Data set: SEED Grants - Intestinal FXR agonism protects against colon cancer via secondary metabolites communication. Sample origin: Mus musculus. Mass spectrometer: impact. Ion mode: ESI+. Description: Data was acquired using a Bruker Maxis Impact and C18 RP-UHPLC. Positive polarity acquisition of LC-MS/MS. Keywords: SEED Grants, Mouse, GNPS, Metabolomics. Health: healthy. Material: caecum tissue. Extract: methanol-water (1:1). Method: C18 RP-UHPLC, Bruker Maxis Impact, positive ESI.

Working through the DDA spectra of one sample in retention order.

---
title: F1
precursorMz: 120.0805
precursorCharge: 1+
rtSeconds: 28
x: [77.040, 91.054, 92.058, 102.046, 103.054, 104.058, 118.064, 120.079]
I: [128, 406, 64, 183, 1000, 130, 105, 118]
Composition C8H10N+; not identified further. Confidence 1.00.

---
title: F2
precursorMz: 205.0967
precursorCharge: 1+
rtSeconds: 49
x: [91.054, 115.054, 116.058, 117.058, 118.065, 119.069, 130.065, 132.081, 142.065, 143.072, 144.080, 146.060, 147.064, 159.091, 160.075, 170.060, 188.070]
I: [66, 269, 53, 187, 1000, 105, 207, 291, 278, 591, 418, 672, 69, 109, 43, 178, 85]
Level 2: Tryptophan | C11H12N2O2 | [M+H]+ | NC(Cc1c[nH]c2ccccc12)C(=O)O

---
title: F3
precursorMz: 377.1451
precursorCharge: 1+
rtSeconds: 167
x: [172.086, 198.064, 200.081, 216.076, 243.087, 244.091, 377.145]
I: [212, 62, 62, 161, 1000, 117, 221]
C17H20N4O6, seen as [M+H]+. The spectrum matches Riboflavin, Cc1cc2nc3c(O)nc(=O)nc-3n(CC(O)C(O)C(O)CO)c2cc1C (MSI level 2). Isomers are not excluded.

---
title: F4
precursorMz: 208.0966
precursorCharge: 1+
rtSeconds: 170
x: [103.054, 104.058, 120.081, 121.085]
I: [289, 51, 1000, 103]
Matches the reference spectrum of N-acetylphenylalanine. Formula C11H13NO3, ion [M+H]+, structure CC(=O)NC(Cc1ccccc1)C(=O)O.

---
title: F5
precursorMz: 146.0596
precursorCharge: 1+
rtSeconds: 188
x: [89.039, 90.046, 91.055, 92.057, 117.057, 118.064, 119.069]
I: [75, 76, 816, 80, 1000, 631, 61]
Composition C9H8NO+; not identified further. Confidence 1.00.

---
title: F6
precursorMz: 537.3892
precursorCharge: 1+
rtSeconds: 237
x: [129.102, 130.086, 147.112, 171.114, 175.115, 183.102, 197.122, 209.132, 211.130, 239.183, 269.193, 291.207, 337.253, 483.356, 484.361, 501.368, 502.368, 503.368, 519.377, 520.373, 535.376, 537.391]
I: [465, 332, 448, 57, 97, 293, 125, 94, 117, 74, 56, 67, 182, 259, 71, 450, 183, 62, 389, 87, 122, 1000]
C30H53N2O6+; most likely C30H52N2O6 as [M+H]+. No structure assigned. Likely class: Steroids and steroid derivatives. Confidence 0.91.

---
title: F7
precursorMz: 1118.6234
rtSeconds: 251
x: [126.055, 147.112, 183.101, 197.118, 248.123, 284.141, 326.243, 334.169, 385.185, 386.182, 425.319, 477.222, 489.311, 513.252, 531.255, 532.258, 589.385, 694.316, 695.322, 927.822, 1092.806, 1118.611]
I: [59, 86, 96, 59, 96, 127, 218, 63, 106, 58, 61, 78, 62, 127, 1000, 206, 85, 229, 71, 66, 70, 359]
Unassigned.

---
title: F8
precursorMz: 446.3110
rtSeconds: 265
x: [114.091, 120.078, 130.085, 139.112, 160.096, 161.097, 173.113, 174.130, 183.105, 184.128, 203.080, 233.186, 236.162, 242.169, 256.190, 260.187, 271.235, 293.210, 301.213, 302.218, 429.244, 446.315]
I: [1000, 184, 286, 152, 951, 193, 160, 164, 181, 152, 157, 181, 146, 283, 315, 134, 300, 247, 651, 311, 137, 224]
No confident match or formula.

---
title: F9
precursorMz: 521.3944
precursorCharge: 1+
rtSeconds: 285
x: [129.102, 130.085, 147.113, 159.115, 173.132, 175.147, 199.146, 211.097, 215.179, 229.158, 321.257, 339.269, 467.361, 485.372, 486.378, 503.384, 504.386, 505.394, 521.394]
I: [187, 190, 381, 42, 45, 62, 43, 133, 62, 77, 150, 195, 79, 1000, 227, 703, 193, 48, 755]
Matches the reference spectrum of Lys-DCA. Formula C30H52N2O5, ion [M+H]+, structure CC(CCC(=O)NC(CCCCN)C(=O)O)C1CCC2C3CCC4CC(O)CCC4(C)C3CC(O)C12C. Ambiguous: Lys-CDCA (CC(CCC(=O)NC(CCCCN)C(=O)O)C1CCC2C3C(O)CC4CC(O)CCC4(C)C3CCC12C) fits too.

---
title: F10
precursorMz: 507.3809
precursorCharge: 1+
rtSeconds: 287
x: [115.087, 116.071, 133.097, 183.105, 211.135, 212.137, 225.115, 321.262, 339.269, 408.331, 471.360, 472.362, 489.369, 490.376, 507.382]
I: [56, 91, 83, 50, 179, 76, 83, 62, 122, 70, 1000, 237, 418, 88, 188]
C29H51N2O5+; most likely C29H50N2O5 as [M+H]+. No structure assigned. Likely class: Steroids and steroid derivatives. Confidence 0.94.
Chance of each structure for C29H50N2O5 [M+H]+: CC(CCC(=O)NCCCC(N)C(=O)O)C1CCC2C3CC(O)C4CC(O)CCC4(C)C3CCC12C (in silico) 0.05; Ornithine-DCA, CC(CCC(=O)NC(CCCN)C(=O)O)C1CCC2C3CCC4CC(O)CCC4(C)C3CC(O)C12C (in silico) 0.03; CC(CCC(=O)NCCCC(N)C(=O)O)C1CCC2C3CCC4CC(O)CCC4(C)C3CC(O)C12C (in silico) 0.03; none of these 0.89

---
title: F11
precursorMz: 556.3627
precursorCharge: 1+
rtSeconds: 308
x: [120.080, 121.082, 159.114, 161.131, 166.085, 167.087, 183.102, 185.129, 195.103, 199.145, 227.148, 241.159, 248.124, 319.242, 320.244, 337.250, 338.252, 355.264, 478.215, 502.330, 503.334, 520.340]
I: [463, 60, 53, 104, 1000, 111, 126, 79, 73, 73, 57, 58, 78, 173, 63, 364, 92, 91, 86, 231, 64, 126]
Phe-CA, CC(CCC(=O)NC(Cc1ccccc1)C(=O)O)C1CCC2C3C(O)CC4CC(O)CCC4(C)C3CC(O)C12C or a close isomer (C33H49NO6, [M+H]+). Confidence 0.93.
Chance of each structure for C33H49NO6 [M+H]+: Phe-CA, CC(CCC(=O)NC(Cc1ccccc1)C(=O)O)C1CCC2C3C(O)CC4CC(O)CCC4(C)C3CC(O)C12C 0.10; Phe-gMCA, CC(CCC(=O)NC(Cc1ccccc1)C(=O)O)C1CCC2C3C(O)C(O)C4CC(O)CCC4(C)C3CCC12C (in silico) 0.03; none of these 0.87

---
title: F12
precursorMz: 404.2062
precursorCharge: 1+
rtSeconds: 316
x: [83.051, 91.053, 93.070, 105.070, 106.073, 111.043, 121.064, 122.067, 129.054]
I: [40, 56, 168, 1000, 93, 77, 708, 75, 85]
C22H30NO6+; most likely C22H26O6 as [M+NH4]+. No structure assigned. Confidence 0.97.
Chance of each structure for C22H26O6 [M+NH4]+: Cc1ccc(C2OC3COC(c4ccc(C)cc4)OC3C(C(O)CO)O2)cc1 0.46; Cc1ccc(C2OCC(C(O)C(O)C3COC(c4ccc(C)cc4)O3)O2)cc1 0.08; Cc1ccccc1C1OC2COC(c3ccccc3C)OC2C(C(O)CO)O1 0.05; Cc1ccc(C2OCC(C3OC(c4ccc(C)cc4)OC3C(O)CO)O2)cc1 0.05; none of these 0.36

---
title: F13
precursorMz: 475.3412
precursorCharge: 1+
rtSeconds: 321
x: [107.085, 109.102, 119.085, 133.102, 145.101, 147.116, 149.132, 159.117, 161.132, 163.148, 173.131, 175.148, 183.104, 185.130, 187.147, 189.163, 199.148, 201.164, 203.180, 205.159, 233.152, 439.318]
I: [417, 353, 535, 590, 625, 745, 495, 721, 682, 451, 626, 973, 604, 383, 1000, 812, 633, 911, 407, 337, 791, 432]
C29H47O5+; most likely C29H46O5 as [M+H]+. No structure assigned. Confidence 0.91.

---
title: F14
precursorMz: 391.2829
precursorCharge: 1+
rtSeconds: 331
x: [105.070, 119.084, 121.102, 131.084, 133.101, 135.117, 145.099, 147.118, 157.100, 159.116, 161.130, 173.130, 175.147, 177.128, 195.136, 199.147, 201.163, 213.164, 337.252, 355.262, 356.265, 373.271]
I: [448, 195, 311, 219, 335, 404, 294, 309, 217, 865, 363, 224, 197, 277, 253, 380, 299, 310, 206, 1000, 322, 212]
C24H39O4+; most likely C24H38O4 as [M+H]+. No structure assigned. Confidence 0.79.
Chance of each structure: CC(CCC(=O)O)C1CCC2C3CC(=O)C4CC(O)CCC4(C)C3CCC12C as [M+H]+ 0.16; 3beta,7beta-Dihydroxychol-5-en-24-oic Acid, CC(CCC(=O)O)C1CCC2C3C(O)C=C4CC(O)CCC4(C)C3CCC12C as [M+H]+ 0.06; Muricholic acid, CC(CCC(=O)O)C1CCC2C3C(O)C(O)C4CC(O)CCC4(C)C3CCC12C as [M+H-H2O]+ 0.04; 12alpha-hydroxy-3-oxo-5beta-cholan-24-oate, CC(CCC(=O)O)C1CCC2C3CCC4CC(=O)CCC4(C)C3CC(O)C12C as [M+H]+ 0.04; none of these 0.70

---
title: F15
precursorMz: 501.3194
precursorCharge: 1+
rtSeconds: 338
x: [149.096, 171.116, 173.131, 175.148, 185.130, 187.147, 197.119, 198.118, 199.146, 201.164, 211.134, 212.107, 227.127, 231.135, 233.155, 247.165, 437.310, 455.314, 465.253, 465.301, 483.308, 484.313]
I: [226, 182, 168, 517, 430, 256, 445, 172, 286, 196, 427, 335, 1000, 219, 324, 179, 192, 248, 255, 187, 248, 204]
Composition C30H45O6+; not identified further. Confidence 1.00.

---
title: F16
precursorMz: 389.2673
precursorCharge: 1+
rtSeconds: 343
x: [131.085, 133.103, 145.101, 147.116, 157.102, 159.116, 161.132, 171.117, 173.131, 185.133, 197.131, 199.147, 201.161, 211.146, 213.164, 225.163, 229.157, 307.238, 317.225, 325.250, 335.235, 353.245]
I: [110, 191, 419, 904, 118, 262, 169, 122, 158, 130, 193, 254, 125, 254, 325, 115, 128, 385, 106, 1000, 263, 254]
Composition C24H37O4+; not identified further. Likely class: Steroids and steroid derivatives. Confidence 1.00.

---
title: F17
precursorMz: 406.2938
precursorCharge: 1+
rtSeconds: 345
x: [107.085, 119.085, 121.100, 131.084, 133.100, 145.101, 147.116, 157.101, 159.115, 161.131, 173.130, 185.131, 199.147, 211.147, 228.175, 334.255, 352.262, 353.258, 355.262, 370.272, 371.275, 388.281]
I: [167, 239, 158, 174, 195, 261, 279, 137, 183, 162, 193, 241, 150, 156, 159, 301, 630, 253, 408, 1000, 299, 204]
Composition C24H40NO4+; not identified further. Confidence 1.00.
Chance of each structure for C24H39NO4 [M+H]+: CC(CCC(=O)O)C1CCC2C3CCC4CC(O)CCC4(C)C3CC(=O)NC12C 0.07; CC(CCC(=O)O)C1CCC2C3C(=NO)CC4CC(O)CCC4(C)C3CCC12C 0.06; CC(CCC(N)=O)C1CCC2C3C(O)CC4CC(O)CCC4(C)C3CC(=O)C12C 0.04; none of these 0.83

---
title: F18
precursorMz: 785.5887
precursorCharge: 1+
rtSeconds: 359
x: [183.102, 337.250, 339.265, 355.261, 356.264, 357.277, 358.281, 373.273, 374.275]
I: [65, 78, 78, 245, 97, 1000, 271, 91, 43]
Composition C48H81O8+; not identified further. Confidence 1.00.
Chance of each structure for C24H40O4 [2M+H]+: Deoxycholic acid, CC(CCC(=O)O)C1CCC2C3CCC4CC(O)CCC4(C)C3CC(O)C12C 0.30; ChenoDeoxyCholic acid, CC(CCC(=O)O)C1CCC2C3C(O)CC4CC(O)CCC4(C)C3CCC12C 0.13; Hyodeoxycholic acid, CC(CCC(=O)O)C1CCC2C3CC(O)C4CC(O)CCC4(C)C3CCC12C 0.05; CC(CCC(=O)O)C1CCC2C3CCC4CC(O)CCC4(C)C3C(O)CC12C 0.04; 1beta,3alpha-Dihydroxy-5beta-cholan-24-oic Acid, CC(CCC(=O)O)C1CCC2C3CCC4CC(O)CC(O)C4(C)C3CCC12C 0.03; none of these 0.45

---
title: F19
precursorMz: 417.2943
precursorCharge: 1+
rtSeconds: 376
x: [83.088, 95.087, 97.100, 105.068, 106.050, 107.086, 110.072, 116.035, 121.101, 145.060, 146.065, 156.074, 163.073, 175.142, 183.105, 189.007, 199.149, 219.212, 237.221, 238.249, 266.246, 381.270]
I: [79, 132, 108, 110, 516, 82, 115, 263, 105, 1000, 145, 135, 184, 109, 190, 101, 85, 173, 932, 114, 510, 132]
C21H41N2O6+; most likely C21H40N2O6 as [M+H]+. No structure assigned. Likely class: Carboxylic acids and derivatives. Confidence 0.91.
Chance of each structure for C21H40N2O6 [M+H]+: CCCCCCCCCCCCCC(O)CC(=O)NCC(=O)NC(CO)C(=O)O (in silico) 0.18; CC(C)CCCCCCCCCCC(O)CC(=O)NCC(=O)NC(CO)C(=O)O (in silico) 0.04; none of these 0.78

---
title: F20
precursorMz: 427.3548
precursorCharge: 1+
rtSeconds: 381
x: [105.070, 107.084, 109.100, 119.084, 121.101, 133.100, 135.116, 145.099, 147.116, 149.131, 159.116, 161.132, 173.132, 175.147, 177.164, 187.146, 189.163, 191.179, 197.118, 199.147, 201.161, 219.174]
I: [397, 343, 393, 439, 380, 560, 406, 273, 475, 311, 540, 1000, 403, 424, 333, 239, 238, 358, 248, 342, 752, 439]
Composition C29H47O2+; not identified further. Confidence 1.00.

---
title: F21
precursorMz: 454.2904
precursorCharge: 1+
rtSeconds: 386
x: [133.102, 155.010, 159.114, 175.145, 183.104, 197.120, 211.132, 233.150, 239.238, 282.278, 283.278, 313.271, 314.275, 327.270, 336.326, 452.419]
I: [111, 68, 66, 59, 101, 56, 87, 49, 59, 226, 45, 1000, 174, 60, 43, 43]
lysophosphatidylethanolamine; LPE 16:0; C21H44NO7P; [M+H]+.

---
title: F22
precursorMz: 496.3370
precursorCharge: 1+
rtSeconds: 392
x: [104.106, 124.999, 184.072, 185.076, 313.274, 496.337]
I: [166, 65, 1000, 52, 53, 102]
lysophosphatidylcholine; LPC 16:0; C24H50NO7P; [M+H]+.

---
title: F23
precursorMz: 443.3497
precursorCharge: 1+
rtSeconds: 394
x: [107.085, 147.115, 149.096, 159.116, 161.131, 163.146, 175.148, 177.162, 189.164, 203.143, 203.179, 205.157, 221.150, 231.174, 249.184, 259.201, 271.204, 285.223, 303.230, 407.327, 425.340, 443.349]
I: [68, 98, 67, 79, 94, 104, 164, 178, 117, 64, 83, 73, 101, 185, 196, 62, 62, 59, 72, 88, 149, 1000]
C29H47O3+; most likely C29H46O3 as [M+H]+. No structure assigned. Confidence 0.91.

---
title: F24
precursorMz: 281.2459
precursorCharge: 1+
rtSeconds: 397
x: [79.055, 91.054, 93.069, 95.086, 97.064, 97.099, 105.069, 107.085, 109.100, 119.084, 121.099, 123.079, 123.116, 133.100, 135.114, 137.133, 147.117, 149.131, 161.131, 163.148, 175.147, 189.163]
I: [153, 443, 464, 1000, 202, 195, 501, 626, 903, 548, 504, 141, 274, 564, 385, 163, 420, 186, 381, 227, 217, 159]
Composition C18H33O2+; not identified further. Confidence 1.00.

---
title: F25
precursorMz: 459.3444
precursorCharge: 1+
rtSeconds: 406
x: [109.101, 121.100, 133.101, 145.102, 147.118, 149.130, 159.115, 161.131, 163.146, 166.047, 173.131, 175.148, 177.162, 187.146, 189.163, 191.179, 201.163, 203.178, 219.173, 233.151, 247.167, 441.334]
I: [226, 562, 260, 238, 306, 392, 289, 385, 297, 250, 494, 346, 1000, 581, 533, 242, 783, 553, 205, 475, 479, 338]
C29H47O4+; most likely C29H46O4 as [M+H]+. No structure assigned. Likely class: Prenol lipids. Confidence 0.96.
